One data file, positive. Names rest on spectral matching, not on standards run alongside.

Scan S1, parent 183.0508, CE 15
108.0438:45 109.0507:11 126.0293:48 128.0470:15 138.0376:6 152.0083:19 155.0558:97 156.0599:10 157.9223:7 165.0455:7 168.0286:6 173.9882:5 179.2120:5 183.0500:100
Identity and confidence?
Ion C6H7N4O3+, likely [M+H]+ of C6H6N4O3; structure open. Likely class: Imidazopyrimidines. Confidence 0.92. RT 1.6 min.
Peak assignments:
- 109.0507 = C4H5N4+ (loss of C2H2O3)
- 126.0293 = C4H4N3O2+ (loss of C2H3NO)
- 128.0470 = C4H6N3O2+ (loss of C2HNO)
- 155.0558 = C5H7N4O2+ (loss of CO)
- 183.0500 = C6H7N4O3+ precursor
Possible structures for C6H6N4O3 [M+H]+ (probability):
- 1-methyluric acid, Cn1c(=O)[nH]c2[nH]c(=O)[nH]c2c1=O: 34%
- 3-methyl-4,9-dihydropurine-2,6,8-trione, CN1C(=O)NC(=O)C2=NC(=O)NC21: 28%
- CN1C(=O)NC(=N)C(=NC=O)C1=O: 17%
- 2-methoxy-7,9-dihydro-1H-purine-6,8-dione, COc1nc2[nH]c(=O)[nH]c2c(=O)[nH]1: 8%
- not listed: 13%

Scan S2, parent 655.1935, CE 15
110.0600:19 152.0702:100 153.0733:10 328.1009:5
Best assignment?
Ion formula C28H35N2O16+; adduct and structure open. Likely class: Organooxygen compounds. Confidence 0.99. RT 1.7 min.
Peak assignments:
- 110.0600 = C6H8NO+
- 152.0702 = C8H10NO2+
Possible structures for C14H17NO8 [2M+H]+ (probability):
- Acetaminophen glucuronide, CC(=O)Nc1ccc(OC2OC(C(=O)O)C(O)C(O)C2O)cc1: 30%
- not listed: 70%

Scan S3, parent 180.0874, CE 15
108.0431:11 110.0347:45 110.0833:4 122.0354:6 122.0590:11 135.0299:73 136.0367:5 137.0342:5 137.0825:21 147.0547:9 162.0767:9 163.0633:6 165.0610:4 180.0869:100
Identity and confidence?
Ion C7H10N5O+, likely [M+H]+ of C7H9N5O; structure open. Likely class: Imidazopyrimidines. Confidence 0.95. RT 1.7 min.
Peak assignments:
- 110.0347 = C4H4N3O+ (loss of C3H6N2)
- 122.0354 = C5H4N3O+ (loss of C2H6N2)
- 135.0299 = C5H3N4O+ (loss of C2H7N)
- 137.0825 = C6H9N4+ (loss of HNCO)
- 162.0767 = C7H8N5+ (loss of H2O)
- 180.0869 = C7H10N5O+ precursor
Possible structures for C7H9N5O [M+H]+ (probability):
- CN(C)c1nc2nc[nH]c2c(=O)[nH]1: 32%
- not listed: 68%

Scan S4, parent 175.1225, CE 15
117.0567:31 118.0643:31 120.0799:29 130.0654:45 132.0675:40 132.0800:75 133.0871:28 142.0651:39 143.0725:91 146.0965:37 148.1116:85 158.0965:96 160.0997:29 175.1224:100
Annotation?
Ion C11H15N2+, likely [M+H]+ of C11H14N2; structure open. Confidence 0.84. RT 1.9 min.
Peak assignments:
- 118.0643 = C8H8N+ (loss of C3H7N)
- 120.0799 = C8H10N+ (loss of C3H5N)
- 130.0654 = C9H8N+ (loss of C2H7N)
- 132.0800 = C9H10N+ (loss of C2H5N)
- 146.0965 = C10H12N+ (loss of CH3N)
- 148.1116 = C10H14N+ (loss of HCN)
- 158.0965 = C11H12N+ (loss of NH3)
- 175.1224 = C11H15N2+ precursor

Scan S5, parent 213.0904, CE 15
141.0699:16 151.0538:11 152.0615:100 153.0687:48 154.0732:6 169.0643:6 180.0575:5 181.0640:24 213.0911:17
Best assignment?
Ion formula C14H13O2+; adduct and structure open. Likely class: Phenols. Confidence 1.00. RT 2.4 min.
Peak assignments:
- 141.0699 = C11H9+ (loss of C3H4O2)
- 151.0538 = C12H7+ (loss of C2H6O2)
- 153.0687 = C12H9+ (loss of C2H4O2)
- 169.0643 = C12H9O+ (loss of C2H4O)
- 181.0640 = C13H9O+ (loss of CH4O)
- 213.0911 = C14H13O2+ precursor

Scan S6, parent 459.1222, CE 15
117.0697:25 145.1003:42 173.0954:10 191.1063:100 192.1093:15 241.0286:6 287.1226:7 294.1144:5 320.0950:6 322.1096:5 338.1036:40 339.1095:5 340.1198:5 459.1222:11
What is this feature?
Ion C19H27N2O7S2+, likely [M+H]+ of C19H26N2O7S2; structure open. Likely class: Carboxylic acids and derivatives. Confidence 0.97. RT 3.1 min.
Peak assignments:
- 117.0697 = C9H9+
- 145.1003 = C11H13+
- 173.0954 = C12H13O+
- 191.1063 = C12H15O2+
- 320.0950 = C16H18NO4S+
- 322.1096 = C16H20NO4S+
- 338.1036 = C16H20NO5S+
- 459.1222 = C19H27N2O7S2+ precursor
Possible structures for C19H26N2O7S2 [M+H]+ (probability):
- CC(Cc1ccc(C(C)C(=O)NC(CSSCC(N)C(=O)O)C(=O)O)cc1)C(=O)O (in silico): 17%
- not listed: 83%

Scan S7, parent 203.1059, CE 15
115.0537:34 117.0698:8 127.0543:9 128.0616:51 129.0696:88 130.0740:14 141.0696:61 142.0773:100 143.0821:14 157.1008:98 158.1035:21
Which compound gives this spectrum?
Ion formula C13H15O2+; adduct and structure open. Confidence 1.00. RT 3.1 min.
Peak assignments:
- 115.0537 = C9H7+ (loss of C4H8O2)
- 117.0698 = C9H9+ (loss of C4H6O2)
- 127.0543 = C10H7+ (loss of C3H8O2)
- 129.0696 = C10H9+ (loss of C3H6O2)
- 141.0696 = C11H9+ (loss of C2H6O2)
- 157.1008 = C12H13+ (loss of CH2O2)

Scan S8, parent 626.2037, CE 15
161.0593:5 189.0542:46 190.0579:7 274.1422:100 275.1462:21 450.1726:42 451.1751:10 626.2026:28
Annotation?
Ion C28H36NO15+, likely [M+H]+ of C28H35NO15; structure open. Confidence 0.96. RT 3.1 min.
Peak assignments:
- 161.0593 = C10H9O2+
- 189.0542 = C11H9O3+
- 274.1422 = C16H20NO3+
- 626.2026 = C28H36NO15+ precursor

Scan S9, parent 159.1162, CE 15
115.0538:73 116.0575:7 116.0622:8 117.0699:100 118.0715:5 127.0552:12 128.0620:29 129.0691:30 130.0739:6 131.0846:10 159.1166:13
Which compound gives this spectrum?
Ion formula C12H15+; adduct and structure open. Confidence 1.00. RT 3.6 min.
Peak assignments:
- 115.0538 = C9H7+ (loss of C3H8)
- 117.0699 = C9H9+ (loss of C3H6)
- 129.0691 = C10H9+ (loss of C2H6)
- 131.0846 = C10H11+ (loss of C2H4)
- 159.1166 = C12H15+ precursor

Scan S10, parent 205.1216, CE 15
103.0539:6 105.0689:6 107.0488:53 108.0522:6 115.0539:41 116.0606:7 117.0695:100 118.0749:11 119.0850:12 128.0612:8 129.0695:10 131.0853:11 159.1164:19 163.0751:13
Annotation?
Ion formula C13H17O2+; adduct and structure open. Likely class: Phenylpropanoic acids. Confidence 1.00. RT 3.9 min.
Peak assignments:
- 103.0539 = C8H7+
- 105.0689 = C8H9+
- 107.0488 = C7H7O+ (loss of C6H10O)
- 115.0539 = C9H7+ (loss of C4H10O2)
- 117.0695 = C9H9+ (loss of C4H8O2)
- 119.0850 = C9H11+ (loss of C4H6O2)
- 129.0695 = C10H9+ (loss of C3H8O2)
- 131.0853 = C10H11+ (loss of C3H6O2)
- 159.1164 = C12H15+ (loss of CH2O2)
- 163.0751 = C10H11O2+ (loss of C3H6)

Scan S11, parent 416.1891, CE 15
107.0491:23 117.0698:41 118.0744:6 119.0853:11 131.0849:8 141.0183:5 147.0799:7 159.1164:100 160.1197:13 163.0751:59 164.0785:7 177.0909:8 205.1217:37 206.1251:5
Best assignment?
Ion C19H30NO9+, likely [M+NH4]+ of C19H26O9; structure open. Confidence 0.96. RT 4.0 min.
Peak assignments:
- 107.0491 = C7H7O+
- 117.0698 = C9H9+
- 119.0853 = C9H11+
- 131.0849 = C10H11+
- 141.0183 = C6H5O4+
- 147.0799 = C10H11O+
- 159.1164 = C12H15+
- 163.0751 = C10H11O2+
- 177.0909 = C11H13O2+
- 205.1217 = C13H17O2+

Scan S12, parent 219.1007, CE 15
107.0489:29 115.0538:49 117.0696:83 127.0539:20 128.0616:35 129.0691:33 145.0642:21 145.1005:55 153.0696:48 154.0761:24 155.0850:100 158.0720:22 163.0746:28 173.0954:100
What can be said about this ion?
Ion formula C13H15O3+; adduct and structure open. Confidence 1.00. RT 4.4 min.
Peak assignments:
- 107.0489 = C7H7O+
- 115.0538 = C9H7+
- 117.0696 = C9H9+
- 127.0539 = C10H7+ (loss of C3H8O3)
- 129.0691 = C10H9+ (loss of C3H6O3)
- 145.0642 = C10H9O+ (loss of C3H6O2)
- 145.1005 = C11H13+ (loss of C2H2O3)
- 153.0696 = C12H9+ (loss of CH6O3)
- 155.0850 = C12H11+ (loss of CH2O2 + H2O)
- 163.0746 = C10H11O2+ (loss of C3H4O)
- 173.0954 = C12H13O+ (loss of CH2O2)

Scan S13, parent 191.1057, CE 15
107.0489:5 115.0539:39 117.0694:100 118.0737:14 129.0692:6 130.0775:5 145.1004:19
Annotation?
Ion formula C12H15O2+; adduct and structure open. Confidence 1.00. RT 4.4 min.
Peak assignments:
- 107.0489 = C7H7O+ (loss of C5H8O)
- 115.0539 = C9H7+ (loss of C3H8O2)
- 117.0694 = C9H9+ (loss of C3H6O2)
- 129.0692 = C10H9+ (loss of C2H6O2)
- 145.1004 = C11H13+ (loss of CH2O2)

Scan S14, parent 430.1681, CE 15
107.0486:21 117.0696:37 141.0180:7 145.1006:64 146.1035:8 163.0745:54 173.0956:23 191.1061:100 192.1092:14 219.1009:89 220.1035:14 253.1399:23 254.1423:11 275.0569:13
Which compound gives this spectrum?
Ion C19H28NO10+, likely [M+NH4]+ of C19H24O10; structure open. Confidence 0.99. RT 4.4 min.
Peak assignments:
- 107.0486 = C7H7O+
- 117.0696 = C9H9+
- 141.0180 = C6H5O4+
- 145.1006 = C11H13+
- 163.0745 = C10H11O2+
- 173.0956 = C12H13O+
- 191.1061 = C12H15O2+
- 219.1009 = C13H15O3+

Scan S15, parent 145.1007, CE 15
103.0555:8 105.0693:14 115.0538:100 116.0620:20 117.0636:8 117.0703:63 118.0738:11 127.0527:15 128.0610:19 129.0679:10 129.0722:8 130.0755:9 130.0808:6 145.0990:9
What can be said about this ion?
Ion formula C11H13+; adduct and structure open. Confidence 0.98. RT 4.5 min.
Peak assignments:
- 103.0555 = C8H7+ (loss of C3H6)
- 105.0693 = C8H9+ (loss of C3H4)
- 115.0538 = C9H7+ (loss of C2H6)
- 117.0703 = C9H9+ (loss of C2H4)

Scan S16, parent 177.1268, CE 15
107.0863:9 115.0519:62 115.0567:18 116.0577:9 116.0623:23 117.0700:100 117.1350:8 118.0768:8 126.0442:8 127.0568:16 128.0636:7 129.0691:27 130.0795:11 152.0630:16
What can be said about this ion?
Ion formula C12H17O+; adduct and structure open. Another ion of the same compound would help confirm this. Confidence 0.98. RT 4.5 min.
Peak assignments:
- 107.0863 = C8H11+ (loss of C4H6O)
- 117.0700 = C9H9+ (loss of C3H8O)
- 129.0691 = C10H9+ (loss of C2H8O)

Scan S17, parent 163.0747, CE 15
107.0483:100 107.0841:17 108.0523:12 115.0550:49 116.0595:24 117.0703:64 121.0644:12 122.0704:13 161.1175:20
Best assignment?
Ion formula C10H11O2+; adduct and structure open. Confidence 1.00. RT 4.6 min.
Peak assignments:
- 107.0483 = C7H7O+ (loss of C3H4O)
- 115.0550 = C9H7+ (loss of CH4O2)
- 117.0703 = C9H9+ (loss of CH2O2)
- 121.0644 = C8H9O+ (loss of C2H2O)

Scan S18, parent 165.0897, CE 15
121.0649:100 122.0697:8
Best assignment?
Ion formula C10H13O2+; adduct and structure open. Confidence 0.99. RT 4.8 min.
Peak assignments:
- 121.0649 = C8H9O+ (loss of C2H4O)

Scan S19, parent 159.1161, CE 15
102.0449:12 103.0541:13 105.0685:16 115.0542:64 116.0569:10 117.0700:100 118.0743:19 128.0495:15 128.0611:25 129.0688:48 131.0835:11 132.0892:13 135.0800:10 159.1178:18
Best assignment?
Ion formula C12H15+; adduct and structure open. Confidence 1.00. RT 5.0 min.
Peak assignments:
- 103.0541 = C8H7+ (loss of C4H8)
- 115.0542 = C9H7+ (loss of C3H8)
- 117.0700 = C9H9+ (loss of C3H6)
- 129.0688 = C10H9+ (loss of C2H6)
- 159.1178 = C12H15+ precursor

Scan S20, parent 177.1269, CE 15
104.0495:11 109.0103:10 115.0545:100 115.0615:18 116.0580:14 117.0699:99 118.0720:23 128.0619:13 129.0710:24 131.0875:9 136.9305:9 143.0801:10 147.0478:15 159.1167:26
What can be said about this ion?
Ion formula C12H17O+; adduct and structure open. Another ion of the same compound would help confirm this. Confidence 0.98. RT 5.1 min.
Peak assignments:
- 115.0545 = C9H7+ (loss of C3H10O)
- 117.0699 = C9H9+ (loss of C3H8O)
- 129.0710 = C10H9+ (loss of C2H8O)
- 159.1167 = C12H15+ (loss of H2O)

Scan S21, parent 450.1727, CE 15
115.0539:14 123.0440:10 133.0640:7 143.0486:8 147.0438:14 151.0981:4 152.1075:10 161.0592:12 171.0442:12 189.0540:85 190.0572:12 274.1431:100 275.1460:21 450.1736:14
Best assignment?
Ion C22H28NO9+, likely [M+H]+ of C22H27NO9; structure open. Likely class: Organooxygen compounds. Confidence 0.99. RT 5.1 min.
Peak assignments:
- 115.0539 = C9H7+
- 123.0440 = C7H7O2+
- 133.0640 = C9H9O+
- 143.0486 = C10H7O+
- 147.0438 = C9H7O2+
- 152.1075 = C9H14NO+
- 161.0592 = C10H9O2+
- 171.0442 = C11H7O2+
- 189.0540 = C11H9O3+
- 274.1431 = C16H20NO3+
- 450.1736 = C22H28NO9+ precursor
Possible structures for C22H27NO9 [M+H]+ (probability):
- O=C(O)C1OC(Oc2cc(C=CC=CC(=O)N3CCCCC3)ccc2O)C(O)C(O)C1O: 17%
- O=C(O)C1OC(Oc2ccc(C=CC=CC(=O)N3CCCCC3)cc2O)C(O)C(O)C1O (in silico): 6%
- not listed: 77%

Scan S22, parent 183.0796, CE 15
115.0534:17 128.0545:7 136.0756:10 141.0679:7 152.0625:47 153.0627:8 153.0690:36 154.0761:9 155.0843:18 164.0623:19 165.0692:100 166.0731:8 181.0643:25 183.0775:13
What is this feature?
Ion formula C13H11O+; adduct and structure open. Confidence 0.99. RT 5.4 min.
Peak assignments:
- 115.0534 = C9H7+ (loss of C4H4O)
- 153.0690 = C12H9+ (loss of CH2O)
- 155.0843 = C12H11+ (loss of CO)
- 165.0692 = C13H9+ (loss of H2O)

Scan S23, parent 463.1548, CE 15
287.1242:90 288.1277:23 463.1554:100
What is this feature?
Ion C21H28NaO10+, likely [M+Na]+ of C21H28O10; structure open. Confidence 0.97. RT 5.4 min.
Peak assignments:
- 287.1242 = C15H20NaO4+
- 463.1554 = C21H28NaO10+ precursor
Possible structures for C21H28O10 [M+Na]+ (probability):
- gamma-CEHC glucuronide, Cc1c(OC2OC(C(=O)O)C(O)C(O)C2O)cc2c(c1C)OC(C)(CCC(=O)O)CC2: 44%
- not listed: 56%

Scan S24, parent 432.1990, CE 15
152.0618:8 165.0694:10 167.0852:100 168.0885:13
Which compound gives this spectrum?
C23H30NO7, seen as [M]+. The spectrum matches Diphenhydramine N-glucuronide, C[N+](C)(CCOC(c1ccccc1)c1ccccc1)C1OC(C(=O)O)C(O)C(O)C1O (MSI level 2). Class: Organic oxygen compounds / Organooxygen compounds. RT 5.9 min.
Peak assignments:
- 165.0694 = C13H9+
- 167.0852 = C13H11+ (*C(c1ccccc1)c1ccccc1)

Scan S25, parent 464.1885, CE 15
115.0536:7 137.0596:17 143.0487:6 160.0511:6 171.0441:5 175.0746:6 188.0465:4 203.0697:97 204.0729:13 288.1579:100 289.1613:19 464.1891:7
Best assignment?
Ion C23H30NO9+, likely [M+H]+ of C23H29NO9; structure open. Likely class: Organooxygen compounds. Confidence 0.96. RT 6.2 min.
Peak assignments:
- 115.0536 = C9H7+
- 137.0596 = C8H9O2+
- 143.0487 = C10H7O+
- 171.0441 = C11H7O2+
- 175.0746 = C11H11O2+
- 203.0697 = C12H11O3+
- 288.1579 = C17H22NO3+
- 464.1891 = C23H30NO9+ precursor
Possible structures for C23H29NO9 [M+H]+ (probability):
- COc1cc(C=CC=CC(=O)N2CCCCC2)ccc1OC1OC(C(=O)O)C(O)C(O)C1O (in silico): 21%
- COc1ccc(C=CC=CC(=O)N2CCCCC2)cc1OC1OC(C(=O)O)C(O)C(O)C1O (in silico): 3%
- not listed: 76%

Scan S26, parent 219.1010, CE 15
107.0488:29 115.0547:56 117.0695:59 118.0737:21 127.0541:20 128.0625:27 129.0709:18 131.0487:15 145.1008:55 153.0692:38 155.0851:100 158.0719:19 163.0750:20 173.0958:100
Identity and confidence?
Ion formula C13H15O3+; adduct and structure open. Confidence 1.00. RT 6.3 min.
Peak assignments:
- 107.0488 = C7H7O+
- 115.0547 = C9H7+
- 117.0695 = C9H9+
- 127.0541 = C10H7+ (loss of C3H8O3)
- 129.0709 = C10H9+ (loss of C3H6O3)
- 131.0487 = C9H7O+ (loss of C4H8O2)
- 145.1008 = C11H13+ (loss of C2H2O3)
- 153.0692 = C12H9+ (loss of CH6O3)
- 155.0851 = C12H11+ (loss of CH2O2 + H2O)
- 163.0750 = C10H11O2+ (loss of C3H4O)
- 173.0958 = C12H13O+ (loss of CH2O2)

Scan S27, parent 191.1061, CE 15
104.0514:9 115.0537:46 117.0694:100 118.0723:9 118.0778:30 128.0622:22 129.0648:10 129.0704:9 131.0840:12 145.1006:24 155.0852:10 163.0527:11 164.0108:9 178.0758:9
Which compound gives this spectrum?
Ion formula C12H15O2+; adduct and structure open. Confidence 0.99. RT 6.3 min.
Peak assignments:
- 115.0537 = C9H7+ (loss of C3H8O2)
- 117.0694 = C9H9+ (loss of C3H6O2)
- 129.0704 = C10H9+ (loss of C2H6O2)
- 145.1006 = C11H13+ (loss of CH2O2)
- 155.0852 = C12H11+ (loss of 2 H2O)
Possible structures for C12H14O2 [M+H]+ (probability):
- Ligustilide, CCCC=C1OC(=O)C2=C1CCC=C2: 32%
- not listed: 68%

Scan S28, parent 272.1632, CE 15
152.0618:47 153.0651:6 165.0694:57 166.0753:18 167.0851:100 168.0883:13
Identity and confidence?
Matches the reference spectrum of Diphenhydramine-N-oxide. Formula C17H21NO2, ion [M+H]+, structure C[N+](C)([O-])CCOC(c1ccccc1)c1ccccc1. RT 6.5 min.
Peak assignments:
- 167.0851 = C13H11+ (*C(c1ccccc1)c1ccccc1)

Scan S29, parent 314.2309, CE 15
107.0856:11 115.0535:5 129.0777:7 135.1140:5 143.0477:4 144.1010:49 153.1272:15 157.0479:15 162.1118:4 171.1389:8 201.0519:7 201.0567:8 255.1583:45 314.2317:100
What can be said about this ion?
Ion formula C17H32NO4+; adduct and structure open. Likely class: Fatty Acyls. Confidence 1.00. RT 6.7 min.
Peak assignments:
- 107.0856 = C8H11+
- 115.0535 = C9H7+
- 144.1010 = C7H14NO2+
- 153.1272 = C10H17O+
- 162.1118 = C7H16NO3+
- 171.1389 = C10H19O2+
- 255.1583 = C14H23O4+ (loss of C3H9N)
- 314.2317 = C17H32NO4+ precursor

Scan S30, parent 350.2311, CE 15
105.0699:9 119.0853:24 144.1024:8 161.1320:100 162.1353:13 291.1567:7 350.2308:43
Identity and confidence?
Ion formula C20H32NO4+; adduct and structure open. Confidence 0.99. RT 6.9 min.
Peak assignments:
- 105.0699 = C8H9+
- 119.0853 = C9H11+
- 144.1024 = C7H14NO2+
- 161.1320 = C12H17+
- 350.2308 = C20H32NO4+ precursor

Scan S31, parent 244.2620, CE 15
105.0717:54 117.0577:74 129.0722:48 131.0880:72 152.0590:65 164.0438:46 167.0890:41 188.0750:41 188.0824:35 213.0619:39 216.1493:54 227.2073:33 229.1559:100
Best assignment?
Not annotated. RT 7.5 min.

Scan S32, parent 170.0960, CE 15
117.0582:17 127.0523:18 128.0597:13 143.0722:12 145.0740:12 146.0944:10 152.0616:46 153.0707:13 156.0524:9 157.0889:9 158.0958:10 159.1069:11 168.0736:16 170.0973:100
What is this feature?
Ion formula C12H12N+; adduct and structure open. Confidence 0.95. RT 9.5 min.
Peak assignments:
- 153.0707 = C12H9+ (loss of NH3)
- 170.0973 = C12H12N+ precursor

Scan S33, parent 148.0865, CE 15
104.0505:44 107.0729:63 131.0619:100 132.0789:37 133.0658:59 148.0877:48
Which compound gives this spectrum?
Ion C8H10N3+, likely [M+H]+ of C8H9N3; structure open. Confidence 0.91. RT 13.0 min.
Peak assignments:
- 104.0505 = C7H6N+ (loss of CH4N2)
- 131.0619 = C8H7N2+ (loss of NH3)
- 148.0877 = C8H10N3+ precursor
Possible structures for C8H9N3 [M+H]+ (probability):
- 6-methyl-1H-benzimidazol-5-amine, Cc1cc2[nH]cnc2cc1N: 11%
- 3-methyl-1H-pyrrolo[2,3-c]pyridin-2-amine, Cc1c(N)[nH]c2cnccc12: 5%
- 3-methyl-1H-pyrrolo[2,3-b]pyridin-2-amine, Cc1c(N)[nH]c2ncccc12: 4%
- not listed: 80%

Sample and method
MS platform: Waters SYNAPT G2-S
